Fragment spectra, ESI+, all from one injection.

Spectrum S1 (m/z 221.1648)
221.1652=769 "C13H21N2O+ (precursor)"
204.1385=387 "C13H18NO+ (NH3 lost)"
159.0916=51 "C10H11N2+ (C3H10O lost)"
156.0771=63
132.0807=51 "C9H10N+ (C4H11NO lost)"
130.0652=67
124.0686=52
120.0808=358 "C8H10N+"
110.0713=258
103.1228=54 "C5H15N2+"
91.0543=235 "C7H7+"
86.0965=1000 "C5H12N+"
84.0807=57 "C5H10N+"
80.0497=231 "C5H6N+"
72.0810=161 "C4H10N+"
70.0654=83 "C4H8N+"
55.0547=60 "C4H7+"
Interpretation: Ion C13H21N2O+, likely [M+H]+ of C13H20N2O; structure open. Likely class: Benzene and substituted derivatives. Confidence 0.93. Retention time: 1.5 min.
Structure candidates for C13H20N2O [M+H]+, most likely first: N-(5-aminopentyl)-2-phenylacetamide, NCCCCCNC(=O)Cc1ccccc1 (in silico): 0.23; not listed: 0.77

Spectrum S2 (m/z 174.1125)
128.1069=222 "C7H14NO+ (CH2O2 lost)"
118.0862=289 "C5H12NO2+ (C3H4O lost)"
104.0706=763 "C4H10NO2+ (C4H6O lost)"
90.0549=64 "C3H8NO2+ (C5H8O lost)"
86.0964=60 "C5H12N+ (C3H4O3 lost)"
72.0810=1000 "C4H10N+"
71.0494=240 "C4H7O+"
58.0656=732 "C3H8N+"
57.0340=88 "C3H5O+"
Interpretation: Ion C8H16NO3+, likely [M+H]+ of C8H15NO3; structure open. Likely class: Carboxylic acids and derivatives. Confidence 0.99. Retention time: 1.6 min.

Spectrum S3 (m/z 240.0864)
240.0862=168 "C11H14NO5+ (precursor)"
222.0756=40 "C11H12NO4+ (H2O lost)"
196.0342=66
195.0849=44
194.0812=1000 "C10H12NO3+ (CH2O2 lost)"
176.0707=162 "C10H10NO2+ (CH2O2 + H2O lost)"
153.0421=724 "C7H7NO3+•"
86.0965=51
84.0808=47
Interpretation: C11H13NO5, [M+H]+, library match (level 2). SMILES c1(C(=O)O)ccc(O)c(NC(CC)C(=O)O)c1. Retention time: 1.6 min.

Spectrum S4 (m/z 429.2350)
230.1579=74
229.1546=1000 "C11H21N2O3+"
226.0390=57
217.1184=46 "C9H17N2O4+"
208.0282=57
173.0921=94 "C7H13N2O3+"
155.0812=56 "C7H11N2O2+"
129.1022=90 "C6H13N2O+"
86.0965=122 "C5H12N+"
84.0809=64 "C5H10N+"
72.0810=86 "C4H10N+"
70.0654=912 "C4H8N+"
Interpretation: Ion C19H33N4O7+, likely [M+H]+ of C19H32N4O7; structure open. Likely class: Polypeptides. Confidence 0.99. Retention time: 1.6 min.

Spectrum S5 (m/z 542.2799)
542.2795=1000 "C22H41N5NaO9+ (precursor)"
524.2698=48 "C22H39N5NaO8+ (H2O lost)"
498.2524=47 "C20H37N5NaO8+ (C2H4O lost)"
480.2792=121 "C21H39N5NaO6+ (CH2O3 lost)"
444.0713=14
441.2323=157 "C18H34N4NaO7+"
436.2534=23
423.2216=66 "C18H32N4NaO6+"
406.2473=13
396.2289=24
395.2268=240
365.2174=13
354.1992=16
351.2010=50
349.2187=14
328.1475=149
310.1360=48 "C9H20N5O7+"
309.1527=60 "C12H22N4NaO4+"
298.1362=15
292.1973=22 "C11H26N5O4+"
284.1216=60 "C10H19N3NaO5+"
282.1427=70 "C11H21N3NaO4+"
238.1165=19 "C9H17N3NaO3+"
229.1536=14
229.0788=24
215.1393=53 "C10H19N2O3+"
214.1192=21 "C9H16N3O3+"
211.0689=81 "C7H12N2NaO4+"
186.1244=14
129.1021=18 "C6H13N2O+"
116.0705=15 "C5H10NO2+"
110.0712=18 "C5H8N3+"
87.0553=15 "C3H7N2O+"
86.0965=17 "C5H12N+"
72.0810=65 "C4H10N+"
70.0654=109 "C4H8N+"
Interpretation: Ion C22H41N5NaO9+, likely [M+Na]+ of C22H41N5O9; structure open. Likely class: Carboxylic acids and derivatives. Confidence 0.96. Retention time: 1.6 min.
Structure candidates for C22H41N5O9 [M+Na]+, most likely first: Seryl-Threonyl-Valyl-Leucyl-Threonine, CC(C)CC(NC(=O)C(NC(=O)C(NC(=O)C(N)CO)C(C)O)C(C)C)C(=O)NC(C(=O)O)C(C)O: 0.13; CCC(C)C(NC(=O)C(NC(=O)C(NC(=O)C(N)CO)C(C)O)C(C)C)C(=O)NC(C(=O)O)C(C)O (in silico): 0.04; not listed: 0.83

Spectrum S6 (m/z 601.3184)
601.3126=112 "C26H45N6O10+ (precursor)"
389.1662=252 "C15H25N4O8+"
303.1369=105
302.1342=1000 "C12H20N3O6+"
300.1918=50 "C14H26N3O4+"
274.1275=50
256.1288=95 "C11H18N3O4+"
238.1186=78 "C11H16N3O3+"
213.1598=177 "C11H21N2O2+"
205.0817=124 "C7H13N2O5+"
185.1648=263 "C10H21N2O+"
185.0922=225 "C8H13N2O3+"
169.0972=577 "C8H13N2O2+"
167.0813=45 "C8H11N2O2+"
157.0973=244 "C7H13N2O2+"
141.1021=423 "C7H13N2O+"
134.0447=50 "C4H8NO4+"
86.0965=180 "C5H12N+"
72.0810=238 "C4H10N+"
70.0654=938 "C4H8N+"
Interpretation: Ion C26H45N6O10+, likely [M+H]+ of C26H44N6O10; structure open. Confidence 0.99. Retention time: 1.6 min.

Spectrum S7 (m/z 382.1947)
382.1948=1000 "C16H29N3NaO6+ (precursor)"
364.1837=45 "C16H27N3NaO5+ (H2O lost)"
284.1300=38
283.1260=485 "C11H20N2NaO5+ (C5H9NO lost)"
268.1255=39
266.0992=40 "C11H17NNaO5+"
265.1172=98 "C13H17N2O4+"
253.1515=281 "C11H22N2NaO3+"
251.1504=166
223.1549=353 "C10H23O5+"
201.1237=43 "C9H17N2O3+"
196.0971=140 "C10H14NO3+"
179.0704=46 "C10H11O3+"
178.1339=105 "C10H16N3+"
170.0422=151 "C5H9NNaO4+"
166.0861=41 "C9H12NO2+"
154.0835=46 "C6H13NNaO2+"
152.0315=35 "C5H7NNaO3+"
140.0681=37 "C5H11NNaO2+"
136.0759=201 "C8H10NO+"
129.1024=298 "C6H13N2O+"
124.0379=87
120.0806=280 "C8H10N+"
118.0861=81 "C5H12NO2+"
116.0706=36 "C5H10NO2+"
110.0713=514 "C5H8N3+"
102.0550=49 "C4H8NO2+"
88.0392=44 "C3H6NO2+"
87.0998=35
86.0965=666 "C5H12N+"
84.0809=233 "C5H10N+"
84.0445=91 "C4H6NO+"
74.0603=88 "C3H8NO+"
72.0810=220 "C4H10N+"
70.0654=231 "C4H8N+"
60.0448=36 "C2H6NO+"
Interpretation: Ion C16H29N3NaO6+, likely [M+Na]+ of C16H29N3O6; structure open. Confidence 0.96. Retention time: 1.6 min.
Structure candidates for C16H29N3O6 [M+Na]+, most likely first: Glu-Ile-Val, CCC(C)C(NC(=O)C(N)CCC(=O)O)C(=O)NC(C(=O)O)C(C)C: 0.07; Glu-Leu-Val, CC(C)CC(NC(=O)C(N)CCC(=O)O)C(=O)NC(C(=O)O)C(C)C: 0.06; not listed: 0.87

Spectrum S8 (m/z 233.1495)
233.1495=179 "C10H21N2O4+ (precursor)"
187.1443=74 "C9H19N2O2+ (CH2O2 lost)"
174.1492=90
173.1286=440 "C8H17N2O2+ (C2H4O2 lost)"
146.1176=972 "C7H16NO2+ (C3H5NO2 lost)"
132.1019=125 "C6H14NO2+"
129.1020=61
110.0714=87
86.0965=1000 "C5H12N+"
84.9600=72
84.0809=164 "C5H10N+"
74.0603=454 "C3H8NO+"
73.0844=51
72.0810=218 "C4H10N+"
70.0655=65 "C4H8N+"
60.0449=347 "C2H6NO+"
56.0501=55 "C3H6N+"
Interpretation: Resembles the [M+H]+ spectrum of Ser-Ile (CCC(C)C(NC(=O)C(N)CO)C(=O)O, m/z 219.1339); the precursor differs by +CH2. Ion C10H21N2O4+, neutral C10H20N2O4. The formula is firmer than the structure. Retention time: 1.6 min.

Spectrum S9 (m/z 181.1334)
181.1335=168 "C10H17N2O+ (precursor)"
153.1387=125 "C9H17N2+ (CO lost)"
138.0914=65 "C8H12NO+ (C2H5N lost)"
136.1121=666 "C9H14N+ (CH3NO lost)"
122.0681=209
121.0648=1000 "C8H9O+ (C2H8N2 lost)"
108.0444=42 "C6H6NO+ (C4H11N lost)"
91.0542=55 "C7H7+ (C3H10N2O lost)"
86.0965=179 "C5H12N+ (C5H5NO lost)"
84.0809=66 "C5H10N+ (C5H7NO lost)"
80.0496=101 "C5H6N+"
Interpretation: Composition C10H17N2O+; not identified further. Confidence 0.94. Retention time: 1.5 min.

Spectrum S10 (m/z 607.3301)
401.2388=100
302.1701=72 "C13H24N3O5+"
288.1550=243 "C12H22N3O5+"
270.1445=562 "C12H20N3O4+"
225.1227=53 "C11H17N2O3+"
215.1393=153 "C10H19N2O3+"
213.1600=51 "C11H21N2O2+"
207.0976=79 "C7H15N2O5+"
189.0868=193 "C7H13N2O4+"
187.1443=76 "C9H19N2O2+"
185.1646=76 "C10H21N2O+"
171.0764=293 "C7H11N2O3+"
161.0923=85 "C6H13N2O3+"
143.0815=74 "C6H11N2O2+"
116.0705=89 "C5H10NO2+"
86.0965=248 "C5H12N+"
74.0602=77 "C3H8NO+"
72.0810=1000 "C4H10N+"
Interpretation: Ion C25H47N6O11+, likely [M+H]+ of C25H46N6O11; structure open. Confidence 0.91. Retention time: 1.6 min.

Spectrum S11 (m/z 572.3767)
572.3773=282 "C26H50N7O7+ (precursor)"
398.2782=76
327.2387=71 "C16H31N4O3+"
310.1751=56
309.2279=64
299.2434=54 "C15H31N4O2+"
246.1447=73 "C10H20N3O4+"
228.1707=41 "C11H22N3O2+"
228.1351=41 "C10H18N3O3+"
210.1599=74 "C11H20N3O+"
200.1765=48 "C10H22N3O+"
199.1445=47 "C10H19N2O2+"
183.1492=272 "C10H19N2O+"
175.1078=138 "C7H15N2O3+"
171.1491=53 "C9H19N2O+"
171.1129=145 "C8H15N2O2+"
155.1180=108 "C8H15N2O+"
143.1180=105 "C7H15N2O+"
129.1022=596 "C6H13N2O+"
118.0861=65 "C5H12NO2+"
101.1073=103 "C5H13N2+"
84.0809=1000 "C5H10N+"
72.0811=210 "C4H10N+"
70.0655=72 "C4H8N+"
Interpretation: Ion C26H50N7O7+, likely [M+H]+ of C26H49N7O7; structure open. Confidence 0.99. Retention time: 1.6 min.
Structure candidates for C26H49N7O7 [M+H]+, most likely first: CC(NC(=O)C(NC(=O)C(NC(=O)C(N)CCCCN)C(C)C)C(C)C)C(=O)NCC(=O)NC(C(=O)O)C(C)C (in silico): 0.19; not listed: 0.81

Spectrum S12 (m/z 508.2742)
508.2740=1000 "C22H39N5NaO7+ (precursor)"
478.2664=16
438.2403=27
437.2367=277 "C19H34N4NaO6+ (C3H5NO lost)"
419.2280=17
407.2273=82
340.1848=129 "C14H27N3NaO5+"
322.1750=43
310.1732=15
294.1784=45
209.0895=34 "C8H14N2NaO3+"
136.0757=11 "C8H10NO+"
129.1019=30 "C6H13N2O+"
128.0316=17 "C3H7NNaO3+"
110.0712=13 "C5H8N3+"
86.0964=40 "C5H12N+"
84.0807=13 "C5H10N+"
72.0811=48 "C4H10N+"
70.0655=74 "C4H8N+"
Interpretation: Ion C22H39N5NaO7+, likely [M+Na]+ of C22H39N5O7; structure open. Likely class: Polypeptides. Another ion of the same compound would help confirm this. Confidence 0.93. Retention time: 1.7 min.

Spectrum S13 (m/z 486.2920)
300.1909=43 "C14H26N3O4+"
274.1393=275 "C11H20N3O5+"
256.1291=60 "C11H18N3O4+"
213.1597=119 "C11H21N2O2+"
188.1112=50
187.1077=1000 "C8H15N2O3+"
185.1648=171 "C10H21N2O+"
185.0921=187 "C8H13N2O3+"
167.0815=43 "C8H11N2O2+"
157.0972=152 "C7H13N2O2+"
139.0865=44 "C7H11N2O+"
86.0965=133 "C5H12N+"
72.0810=138 "C4H10N+"
70.0654=442 "C4H8N+"
Interpretation: Ion C22H40N5O7+, likely [M+H]+ of C22H39N5O7; structure open. Likely class: Polypeptides. Confidence 1.00. Retention time: 1.7 min.
Structure candidates for C22H39N5O7 [M+H]+, most likely first: CC(C)CC(NC(=O)C(N)C(C)C)C(=O)NC(CO)C(=O)N1CCCC1C(=O)NC(C)C(=O)O: 0.11; CCC(C)C(NC(=O)C(N)C(C)C)C(=O)NC(CO)C(=O)N1CCCC1C(=O)NC(C)C(=O)O (in silico): 0.03; not listed: 0.86

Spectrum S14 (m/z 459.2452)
459.2404=51 "C20H35N4O8+ (precursor)"
265.0812=60
247.0711=50 "C12H11N2O4+"
231.0977=73 "C9H15N2O5+"
230.1576=96
229.1547=963 "C11H21N2O3+"
217.1188=115 "C9H17N2O4+"
203.1033=122 "C8H15N2O4+"
196.0610=107 "C9H10NO4+"
187.1077=54 "C8H15N2O3+"
178.0494=60 "C9H8NO3+"
171.1130=53 "C8H15N2O2+"
129.1021=74 "C6H13N2O+"
116.0706=50 "C5H10NO2+"
101.0709=47 "C4H9N2O+"
86.0964=178 "C5H12N+"
84.0808=69 "C5H10N+"
84.0445=130 "C4H6NO+"
72.0811=142 "C4H10N+"
70.0654=1000 "C4H8N+"
Interpretation: Ion C20H35N4O8+, likely [M+H]+ of C20H34N4O8; structure open. Confidence 0.96. Retention time: 1.5 min.
Structure candidates for C20H34N4O8 [M+H]+, most likely first: CCC(C)C(NC(=O)C1CCCN1C(=O)C(CCC(=O)O)NC(=O)C(N)C(C)O)C(=O)O (in silico): 0.11; CC(C)CC(NC(=O)C1CCCN1C(=O)C(CCC(=O)O)NC(=O)C(N)C(C)O)C(=O)O (in silico): 0.03; not listed: 0.86

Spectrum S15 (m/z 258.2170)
258.2173=397 "C13H28N3O2+ (precursor)"
235.0488=263
225.0649=49
217.0384=95
207.0537=61
189.0436=46
161.0486=77
156.0771=41
145.1336=1000 "C7H17N2O+"
129.1021=94 "C6H13N2O+"
128.1070=369 "C7H14NO+"
120.9809=119
120.0807=75 "C8H10N+"
110.0714=133 "C5H8N3+"
102.9702=142
86.0965=604 "C5H12N+"
84.9598=557
84.0809=218 "C5H10N+"
72.0810=292 "C4H10N+"
70.0654=134 "C4H8N+"
56.9653=95
Interpretation: Ion C13H28N3O2+, likely [M+H]+ of C13H27N3O2; structure open. Likely class: Carboxylic acids and derivatives. Confidence 0.94. Retention time: 1.6 min.
Structure candidates for C13H27N3O2 [M+H]+, most likely first: CCC(C)C(N)C(=O)NCCCCCNC(C)=O (in silico): 0.19; CC(=O)NCCCCCNC(=O)C(N)CC(C)C (in silico): 0.03; not listed: 0.78

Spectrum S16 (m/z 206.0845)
160.0790=105 "C7H14NOS+ (CH2O2 lost)"
158.0813=500 "C7H12NO3+ (CH4S lost)"
150.0584=638 "C5H12NO2S+ (piece *NC(CCSC)C(=O)O)"
133.0318=341 "C5H9O2S+ (piece *C(CCSC)C(=O)O)"
112.0757=285 "C6H10NO+ (C2H6O2S lost)"
104.0528=1000 "C4H10NS+"
102.0550=55 "C4H8NO2+"
61.0110=72 "C2H5S+"
57.0339=81 "C3H5O+"
56.0500=263 "C3H6N+"
Interpretation: C8H15NO3S, [M+H]+, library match (level 2). SMILES CCC(=O)NC(CCSC)C(=O)O. Retention time: 1.7 min.

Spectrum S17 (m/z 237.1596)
237.1596=134 "C13H21N2O2+ (precursor)"
196.0604=325
178.0499=231
138.0914=432 "C8H12NO+ (C5H9NO lost)"
136.0393=81 "C7H6NO2+"
121.0648=549 "C8H9O+"
120.0808=279 "C8H10N+"
72.0811=1000 "C4H10N+"
55.0547=58 "C4H7+"
Interpretation: Ion C13H21N2O2+, likely [M+H]+ of C13H20N2O2; structure open. Likely class: Carboxylic acids and derivatives. Confidence 0.95. Retention time: 1.5 min.
Structure candidates for C13H20N2O2 [M+H]+, most likely first: 2-amino-N-[2-(4-hydroxyphenyl)ethyl]-3-methylbutanamide, CC(C)C(N)C(=O)NCCc1ccc(O)cc1 (in silico): 0.20; not listed: 0.80

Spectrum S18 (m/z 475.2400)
475.2414=60 "C20H35N4O9+ (precursor)"
340.1505=60 "C15H22N3O6+"
270.1449=49 "C12H20N3O4+"
252.0961=58
249.1077=232 "C9H17N2O6+"
247.1288=280 "C10H19N2O5+"
243.1339=43 "C11H19N2O4+"
231.1700=41 "C11H23N2O3+"
229.1181=1000 "C10H17N2O4+"
215.1397=51 "C10H19N2O3+"
211.1080=183 "C10H15N2O3+"
201.1232=663 "C9H17N2O3+"
199.1806=114 "C11H23N2O+"
183.1128=949 "C9H15N2O2+"
155.1177=41 "C8H15N2O+"
148.0605=172 "C5H10NO4+"
132.1017=55 "C6H14NO2+"
130.0495=47 "C5H8NO3+"
129.1019=117 "C6H13N2O+"
118.0865=227 "C5H12NO2+"
102.0550=500 "C4H8NO2+"
86.0965=723 "C5H12N+"
84.0809=132 "C5H10N+"
84.0445=190 "C4H6NO+"
74.0603=117 "C3H8NO+"
72.0810=945 "C4H10N+"
70.0654=281 "C4H8N+"
Interpretation: Ion C20H35N4O9+, likely [M+H]+ of C20H34N4O9; structure open. Confidence 0.96. Retention time: 1.8 min.
Structure candidates for C20H34N4O9 [M+H]+, most likely first: CC(C)C(NC(=O)C(CCC(=O)O)NC(=O)C(NC(=O)C(N)CCC(=O)O)C(C)C)C(=O)O (in silico): 0.13; not listed: 0.87

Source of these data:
Source: Homo sapiens
MS platform: Q Exactive
Preparation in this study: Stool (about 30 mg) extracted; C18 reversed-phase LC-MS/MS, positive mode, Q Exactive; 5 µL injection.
Run details: clinical group: inflammatory bowel disease; method: C18 reversed-phase, positive mode, Q Exactive; material: feces
Title: SEED - Hyperbaric
